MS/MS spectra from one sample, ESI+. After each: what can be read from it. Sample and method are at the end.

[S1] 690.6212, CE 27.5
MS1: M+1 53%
369.3518 (100) "C27H45+";
91.9496 (93);
161.1332 (46) "C12H17+";
595.9479 (35);
232.1929 (34);
172.8029 (30);
250.0816 (30)
Lipid: CE 20:4 (C47H76O2, [M+NH4]+). Observed at 1348 s.

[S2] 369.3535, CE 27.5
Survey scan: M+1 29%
369.3528 (100) "precursor";
147.1175 (30) "C11H15+";
161.1332 (18) "C12H17+";
135.1174 (18) "C10H15+";
109.1017 (16) "C8H13+";
95.0860 (15) "C7H11+";
81.0703 (12) "C6H9+";
149.1330 (12) "C11H17+";
175.1488 (11) "C13H19+";
123.1173 (8) "C9H15+";
259.2431 (8) "C19H31+";
243.2116 (8) "C18H27+";
97.1015 (8) "C7H13+";
133.1019 (8) "C10H13+";
83.0859 (7) "C6H11+";
189.1647 (7) "C14H21+";
215.1807 (7) "C16H23+";
107.0862 (7) "C8H11+";
111.1173 (6) "C8H15+";
121.1018 (6) "C9H13+";
257.2274 (6) "C19H29+";
201.1646 (6) "C15H21+";
229.1961 (5) "C17H25+";
287.2735 (5) "C21H35+";
119.0863 (5) "C9H11+";
71.0859 (5) "C5H11+";
163.1487 (5) "C12H19+";
233.2273 (5) "C17H29+"
Ion formula C27H45+; adduct and structure open. Likely class: Steroids and steroid derivatives. Estimated probability 1.00. Observed at 1354 s.

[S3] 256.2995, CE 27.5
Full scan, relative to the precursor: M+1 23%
256.3006 (100) "precursor";
60.0811 (1) "C3H10N+";
91.9512 (1);
238.0212 (1)
Ion formula C17H38N+; adduct and structure open. Likely class: Organonitrogen compounds. Estimated probability 0.98. Observed at 2037 s.
Candidates for C17H38N [M]+, with the chance of each: Trimethyltetradecylammonium, CCCCCCCCCCCCCC[N+](C)(C)C 0.41; other 0.59

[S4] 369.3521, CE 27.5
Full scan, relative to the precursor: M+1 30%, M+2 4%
369.3528 (100) "precursor";
147.1174 (30) "C11H15+";
161.1331 (26) "C12H17+";
135.1173 (20) "C10H15+";
109.1016 (17) "C8H13+";
95.0858 (17) "C7H11+";
175.1487 (14) "C13H19+";
81.0701 (13) "C6H9+";
149.1330 (11) "C11H17+";
243.2111 (11) "C18H27+";
215.1800 (10) "C16H23+";
259.2428 (9) "C19H31+";
83.0858 (9) "C6H11+";
133.1016 (8) "C10H13+";
123.1172 (8) "C9H15+";
121.1016 (8) "C9H13+";
189.1646 (8) "C14H21+";
97.1016 (7) "C7H13+";
107.0860 (7) "C8H11+";
203.1803 (7) "C15H23+";
163.1487 (7) "C12H19+";
201.1645 (6) "C15H21+";
257.2269 (6) "C19H29+";
111.1171 (6) "C8H15+";
287.2732 (6) "C21H35+";
69.0702 (5) "C5H9+";
71.0859 (5) "C5H11+";
233.2275 (5) "C17H29+"
Ion formula C27H45+; adduct and structure open. Likely class: Steroids and steroid derivatives. Estimated probability 1.00. Observed at 1332 s.

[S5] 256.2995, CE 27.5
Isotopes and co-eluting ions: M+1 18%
256.3005 (100) "precursor";
60.0812 (1) "C3H10N+";
91.9536 (1);
130.0930 (1);
58.0658 (1) "C3H8N+"
Ion formula C17H38N+; adduct and structure open. Likely class: Organonitrogen compounds. Estimated probability 1.00. Observed at 2101 s.
Candidates for C17H38N [M]+, with the chance of each: Trimethyltetradecylammonium, CCCCCCCCCCCCCC[N+](C)(C)C 0.47; other 0.53

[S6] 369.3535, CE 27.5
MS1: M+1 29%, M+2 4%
369.3525 (100) "precursor";
147.1172 (29) "C11H15+";
161.1331 (22) "C12H17+";
95.0858 (16) "C7H11+";
135.1173 (16) "C10H15+";
109.1018 (15) "C8H13+";
175.1491 (11) "C13H19+";
149.1331 (10) "C11H17+";
81.0702 (9) "C6H9+";
133.1016 (8) "C10H13+";
97.1015 (8) "C7H13+";
201.1643 (7) "C15H21+";
243.2115 (7) "C18H27+";
107.0859 (7) "C8H11+";
83.0857 (6) "C6H11+";
123.1173 (6) "C9H15+";
215.1805 (6) "C16H23+";
189.1645 (6) "C14H21+";
273.2592 (6) "C20H33+";
121.1017 (6) "C9H13+";
257.2269 (6) "C19H29+";
233.2270 (6) "C17H29+";
259.2432 (5) "C19H31+";
163.1485 (5) "C12H19+";
57.0703 (5) "C4H9+";
69.0700 (5) "C5H9+";
219.2120 (5) "C16H27+";
203.1803 (4) "C15H23+"
Ion formula C27H45+; adduct and structure open. Estimated probability 1.00. Observed at 1398 s.

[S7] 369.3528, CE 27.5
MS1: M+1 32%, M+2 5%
369.3526 (100) "precursor";
147.1175 (36) "C11H15+";
161.1332 (23) "C12H17+";
135.1173 (21) "C10H15+";
95.0858 (16) "C7H11+";
109.1017 (15) "C8H13+";
189.1651 (10) "C14H21+";
81.0703 (10) "C6H9+";
175.1492 (10) "C13H19+";
149.1335 (8) "C11H17+";
91.9504 (8);
123.1173 (8) "C9H15+";
83.0859 (8) "C6H11+";
215.1804 (8) "C16H23+";
243.2112 (8) "C18H27+";
203.1807 (8) "C15H23+";
259.2426 (8) "C19H31+";
111.1173 (7) "C8H15+";
163.1490 (7) "C12H19+";
121.1020 (7) "C9H13+";
133.1018 (7) "C10H13+";
257.2278 (6) "C19H29+";
107.0860 (6) "C8H11+";
287.2753 (6) "C21H35+";
57.0703 (5) "C4H9+";
233.2266 (5) "C17H29+";
97.1015 (5) "C7H13+";
93.0703 (5) "C7H9+"
Ion formula C27H45+; adduct and structure open. Likely class: Steroids and steroid derivatives. Estimated probability 1.00. Observed at 1420 s.

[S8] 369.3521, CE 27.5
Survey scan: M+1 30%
369.3523 (100) "precursor";
147.1174 (39) "C11H15+";
161.1329 (32) "C12H17+";
95.0859 (19) "C7H11+";
135.1174 (18) "C10H15+";
109.1017 (16) "C8H13+";
149.1332 (13) "C11H17+";
81.0702 (13) "C6H9+";
175.1487 (11) "C13H19+";
243.2108 (10) "C18H27+";
259.2436 (10) "C19H31+";
287.2729 (8) "C21H35+";
133.1021 (8) "C10H13+";
71.0858 (8) "C5H11+";
233.2277 (6) "C17H29+";
323.6614 (6);
201.1643 (6) "C15H21+";
91.9493 (6);
215.1802 (6) "C16H23+";
69.0702 (5) "C5H9+";
203.1798 (5) "C15H23+";
244.8528 (5);
165.1642 (5) "C12H21+";
107.0860 (5) "C8H11+";
123.1173 (5) "C9H15+";
121.1015 (5) "C9H13+";
57.0702 (5) "C4H9+";
65.0809 (4)
Ion formula C27H45+; adduct and structure open. Likely class: Steroids and steroid derivatives. Estimated probability 1.00. Observed at 1508 s.

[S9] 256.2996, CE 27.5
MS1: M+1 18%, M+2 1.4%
256.3006 (100) "precursor";
60.0813 (1) "C3H10N+";
91.9515 (1);
101.8613 (1)
Ion formula C17H38N+; adduct and structure open. Estimated probability 1.00. Observed at 1891 s.

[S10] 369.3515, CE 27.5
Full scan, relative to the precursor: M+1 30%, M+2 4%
369.3528 (100) "precursor";
147.1173 (33) "C11H15+";
161.1331 (26) "C12H17+";
135.1172 (22) "C10H15+";
95.0859 (20) "C7H11+";
109.1017 (19) "C8H13+";
81.0702 (15) "C6H9+";
149.1330 (15) "C11H17+";
175.1488 (13) "C13H19+";
123.1172 (10) "C9H15+";
243.2115 (10) "C18H27+";
215.1801 (10) "C16H23+";
189.1645 (9) "C14H21+";
83.0858 (9) "C6H11+";
121.1016 (8) "C9H13+";
133.1017 (8) "C10H13+";
97.1015 (7) "C7H13+";
259.2430 (7) "C19H31+";
107.0859 (7) "C8H11+";
163.1485 (7) "C12H19+";
201.1647 (7) "C15H21+";
257.2274 (6) "C19H29+";
71.0859 (6) "C5H11+";
111.1174 (6) "C8H15+";
119.0860 (6) "C9H11+";
57.0704 (6) "C4H9+";
69.0701 (6) "C5H9+";
203.1801 (5) "C15H23+"
Ion formula C27H45+; adduct and structure open. Likely class: Steroids and steroid derivatives. Estimated probability 1.00. Observed at 1309 s.

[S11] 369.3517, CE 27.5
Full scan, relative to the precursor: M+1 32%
369.3527 (100) "precursor";
147.1173 (39) "C11H15+";
161.1328 (25) "C12H17+";
95.0858 (20) "C7H11+";
135.1171 (19) "C10H15+";
109.1016 (18) "C8H13+";
81.0702 (14) "C6H9+";
175.1488 (14) "C13H19+";
149.1329 (11) "C11H17+";
243.2112 (10) "C18H27+";
97.1015 (9) "C7H13+";
121.1016 (9) "C9H13+";
215.1803 (9) "C16H23+";
83.0858 (8) "C6H11+";
123.1172 (8) "C9H15+";
189.1647 (8) "C14H21+";
259.2434 (7) "C19H31+";
201.1645 (7) "C15H21+";
71.0859 (7) "C5H11+";
233.2270 (7) "C17H29+";
287.2748 (6) "C21H35+";
163.1490 (6) "C12H19+";
57.0703 (6) "C4H9+";
107.0858 (6) "C8H11+";
203.1800 (5) "C15H23+";
159.1176 (5) "C12H15+";
151.1492 (5) "C11H19+";
137.1322 (5) "C10H17+"
Ion formula C27H45+; adduct and structure open. Estimated probability 1.00. Observed at 1486 s.

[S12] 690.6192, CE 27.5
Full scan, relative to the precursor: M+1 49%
369.3526 (100) "C27H45+";
91.9519 (35);
135.1172 (26) "C10H15+";
189.0977 (19);
161.1334 (18) "C12H17+";
297.7961 (17);
532.8934 (17);
571.6440 (16);
238.9968 (16);
259.1886 (16);
76.9447 (16);
215.1811 (15) "C16H23+";
58.9223 (12)
Level 3: CE 20:4 | C47H76O2 | [M+NH4]+. Double-bond position and branching are not determined. Observed at 1605 s.

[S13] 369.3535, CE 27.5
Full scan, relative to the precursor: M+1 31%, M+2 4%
369.3527 (100) "precursor";
147.1174 (34) "C11H15+";
161.1332 (23) "C12H17+";
135.1172 (21) "C10H15+";
95.0857 (17) "C7H11+";
175.1488 (15) "C13H19+";
109.1015 (14) "C8H13+";
81.0702 (12) "C6H9+";
149.1328 (12) "C11H17+";
243.2117 (11) "C18H27+";
215.1801 (10) "C16H23+";
83.0857 (8) "C6H11+";
123.1172 (8) "C9H15+";
133.1016 (7) "C10H13+";
121.1015 (7) "C9H13+";
203.1802 (7) "C15H23+";
259.2431 (7) "C19H31+";
257.2277 (7) "C19H29+";
189.1646 (7) "C14H21+";
97.1016 (6) "C7H13+";
107.0859 (6) "C8H11+";
163.1486 (5) "C12H19+";
119.0858 (5) "C9H11+";
111.1171 (5) "C8H15+";
217.1958 (5) "C16H25+";
287.2735 (5) "C21H35+";
233.2276 (5) "C17H29+";
57.0703 (5) "C4H9+"
Ion formula C27H45+; adduct and structure open. Likely class: Steroids and steroid derivatives. Estimated probability 1.00. Observed at 1376 s.

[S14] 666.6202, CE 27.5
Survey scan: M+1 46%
369.3529 (100) "C27H45+";
91.9530 (76);
135.1174 (22) "C10H15+";
147.1168 (15) "C11H15+";
447.7749 (15);
161.1338 (14) "C12H17+";
81.0701 (13) "C6H9+";
184.0011 (13);
351.2776 (12);
94.0144 (11);
229.1932 (11);
57.9725 (10);
52.0024 (10)
[M+NH4]+ of CE 18:2, C45H76O2 (rule-based lipid annotation). Observed at 1344 s.

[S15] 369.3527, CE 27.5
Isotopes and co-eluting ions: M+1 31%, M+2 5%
369.3526 (100) "precursor";
147.1173 (37) "C11H15+";
161.1329 (27) "C12H17+";
95.0859 (20) "C7H11+";
135.1173 (20) "C10H15+";
109.1016 (15) "C8H13+";
175.1485 (12) "C13H19+";
123.1169 (11) "C9H15+";
149.1331 (10) "C11H17+";
215.1797 (9) "C16H23+";
83.0859 (9) "C6H11+";
243.2121 (9) "C18H27+";
81.0702 (8) "C6H9+";
121.1016 (7) "C9H13+";
97.1016 (7) "C7H13+";
203.1806 (7) "C15H23+";
133.1017 (7) "C10H13+";
111.1173 (6) "C8H15+";
189.1638 (6) "C14H21+";
119.0859 (6) "C9H11+";
257.2278 (6) "C19H29+";
259.2435 (6) "C19H31+";
107.0857 (6) "C8H11+";
57.0703 (5) "C4H9+";
273.2585 (5) "C20H33+";
201.1651 (5) "C15H21+";
105.0701 (5) "C8H9+";
91.9525 (4)
Ion formula C27H45+; adduct and structure open. Estimated probability 1.00. Observed at 1442 s.

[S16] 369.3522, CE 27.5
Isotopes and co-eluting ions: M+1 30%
369.3531 (100) "precursor";
147.1164 (25) "C11H15+";
161.1332 (23) "C12H17+";
95.0858 (16) "C7H11+";
135.1172 (15) "C10H15+";
109.1018 (10) "C8H13+";
215.1809 (9) "C16H23+";
243.2142 (9);
81.0699 (9) "C6H9+";
149.1327 (8) "C11H17+";
91.9533 (7);
203.1802 (7) "C15H23+";
107.0860 (7) "C8H11+";
287.2755 (7) "C21H35+";
273.2578 (6) "C20H33+";
123.1167 (5) "C9H15+";
105.0701 (5) "C8H9+";
133.1733 (5);
176.9845 (5);
57.0704 (4) "C4H9+";
91.9484 (4)
Ion formula C27H45+; adduct and structure open. Likely class: Steroids and steroid derivatives. Estimated probability 1.00. Observed at 1530 s.

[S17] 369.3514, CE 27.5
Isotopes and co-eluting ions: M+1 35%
369.3523 (100) "precursor";
147.1171 (45) "C11H15+";
135.1172 (31) "C10H15+";
161.1330 (29) "C12H17+";
109.1016 (24) "C8H13+";
95.0860 (23) "C7H11+";
91.9494 (20);
133.1015 (18) "C10H13+";
149.1335 (17) "C11H17+";
243.2102 (15) "C18H27+";
175.1490 (14) "C13H19+";
81.0702 (14) "C6H9+";
97.1014 (12) "C7H13+";
119.0855 (11) "C9H11+";
189.1648 (11) "C14H21+";
121.1016 (10) "C9H13+";
83.0859 (10) "C6H11+";
123.1173 (9) "C9H15+";
205.1984 (9);
163.1488 (9) "C12H19+";
67.0546 (8) "C5H7+";
303.7303 (8);
324.3322 (8);
57.0702 (8) "C4H9+";
107.0860 (8) "C8H11+";
366.9197 (7)
Ion formula C27H45+; adduct and structure open. May be an in-source fragment. Estimated probability 1.00. Possibly an in-source product of S12. Observed at 1605 s.

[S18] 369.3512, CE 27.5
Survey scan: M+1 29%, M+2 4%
369.3528 (100) "precursor";
147.1173 (33) "C11H15+";
161.1330 (26) "C12H17+";
135.1172 (21) "C10H15+";
109.1016 (19) "C8H13+";
95.0859 (19) "C7H11+";
175.1488 (14) "C13H19+";
81.0702 (13) "C6H9+";
149.1330 (12) "C11H17+";
215.1801 (11) "C16H23+";
83.0858 (10) "C6H11+";
121.1016 (9) "C9H13+";
243.2115 (9) "C18H27+";
97.1015 (8) "C7H13+";
133.1016 (8) "C10H13+";
123.1172 (8) "C9H15+";
189.1644 (8) "C14H21+";
259.2431 (8) "C19H31+";
107.0859 (7) "C8H11+";
201.1648 (7) "C15H21+";
203.1801 (6) "C15H23+";
163.1488 (6) "C12H19+";
71.0858 (5) "C5H11+";
57.0704 (5) "C4H9+";
229.1957 (5) "C17H25+";
273.2589 (5) "C20H33+";
287.2736 (5) "C21H35+";
257.2272 (5) "C19H29+"
Ion formula C27H45+; adduct and structure open. Likely class: Steroids and steroid derivatives. May be an in-source fragment. Estimated probability 1.00. Observed at 1287 s.

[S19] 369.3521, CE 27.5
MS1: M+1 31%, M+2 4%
369.3522 (100) "precursor";
147.1173 (28) "C11H15+";
135.1173 (27) "C10H15+";
161.1331 (25) "C12H17+";
95.0858 (17) "C7H11+";
109.1014 (17) "C8H13+";
81.0701 (15) "C6H9+";
215.1807 (11) "C16H23+";
149.1329 (10) "C11H17+";
121.1015 (10) "C9H13+";
175.1489 (10) "C13H19+";
83.0858 (8) "C6H11+";
187.1491 (8) "C14H19+";
163.1487 (8) "C12H19+";
107.0860 (8) "C8H11+";
287.2747 (7) "C21H35+";
91.9516 (7);
123.1171 (7) "C9H15+";
259.2439 (7) "C19H31+";
201.1651 (7) "C15H21+";
273.2580 (7) "C20H33+";
189.1646 (6) "C14H21+";
71.0858 (6) "C5H11+";
133.1014 (6) "C10H13+";
243.2106 (6) "C18H27+";
257.2274 (5) "C19H29+";
203.1806 (4) "C15H23+";
111.1168 (4) "C8H15+"
Ion formula C27H45+; adduct and structure open. Likely class: Steroids and steroid derivatives. Estimated probability 1.00. Observed at 1464 s.

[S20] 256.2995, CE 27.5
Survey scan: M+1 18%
256.3006 (100) "precursor";
60.0812 (1) "C3H10N+";
91.9514 (1)
[M]+ of C17H38N: Trimethyltetradecylammonium, CCCCCCCCCCCCCC[N+](C)(C)C, or an isomer much like it. Likely class: Organonitrogen compounds. Estimated probability 0.92. Observed at 1828 s.
Candidates for C17H38N [M]+, with the chance of each: Trimethyltetradecylammonium, CCCCCCCCCCCCCC[N+](C)(C)C 0.92; other 0.08

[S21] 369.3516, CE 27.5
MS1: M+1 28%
369.3526 (100) "precursor";
147.1173 (30) "C11H15+";
161.1331 (25) "C12H17+";
135.1174 (20) "C10H15+";
175.1494 (17) "C13H19+";
95.0862 (14) "C7H11+";
91.9498 (13);
109.1018 (12) "C8H13+";
259.7113 (9);
81.0704 (9) "C6H9+";
229.1940 (9) "C17H25+";
91.9312 (8);
155.9898 (8);
55.0015 (7);
111.1174 (7) "C8H15+"
Tentative composition C27H45+. Estimated probability 0.86. Observed at 1574 s.

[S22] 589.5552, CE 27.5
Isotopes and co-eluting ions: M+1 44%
57.0704 (100) "C4H9+";
71.0859 (99) "C5H11+";
85.1015 (74) "C6H13+";
57.0340 (41) "C3H5O+";
91.9507 (21);
69.0703 (10) "C5H9+";
97.1016 (8) "C7H13+";
81.0702 (8) "C6H9+";
83.0857 (7) "C6H11+";
95.0861 (6) "C7H11+";
99.1173 (6) "C7H15+";
589.5534 (5) "precursor";
279.1534 (4);
447.3203 (4);
67.0544 (4);
385.9500 (3);
111.1177 (3);
282.7744 (3);
245.2272 (3);
134.8249 (3);
55.9515 (2)
Ion formula C39H73O3+; adduct and structure open. Estimated probability 0.96. Observed at 1299 s.

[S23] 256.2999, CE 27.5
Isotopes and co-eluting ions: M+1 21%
256.3006 (100) "precursor";
60.0813 (1) "C3H10N+";
143.0270 (1);
159.1473 (1);
58.0656 (1) "C3H8N+"
Ion formula C17H38N+; adduct and structure open. Likely class: Organonitrogen compounds. Estimated probability 0.98. Observed at 1549 s.

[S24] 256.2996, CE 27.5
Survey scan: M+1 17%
256.3007 (100) "precursor";
60.0812 (1) "C3H10N+";
58.0655 (1) "C3H8N+";
154.9049 (1);
58.0628 (1)
Ion formula C17H38N+; adduct and structure open. Likely class: Organonitrogen compounds. Estimated probability 1.00. Observed at 1939 s.

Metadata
Organism: Mus musculus
Instrument: Thermo Q Exactive Orbitrap
Study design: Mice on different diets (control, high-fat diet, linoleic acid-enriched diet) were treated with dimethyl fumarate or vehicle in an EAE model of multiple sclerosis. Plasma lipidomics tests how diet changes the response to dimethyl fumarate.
Sample metadata: medium: high-fat diet; material: blood plasma; treatment: dimethyl fumarate; diet: HFD; chromatography: Reversed phase; Thermo Acclaim C30 (150 x 2.1mm,3um)
Title: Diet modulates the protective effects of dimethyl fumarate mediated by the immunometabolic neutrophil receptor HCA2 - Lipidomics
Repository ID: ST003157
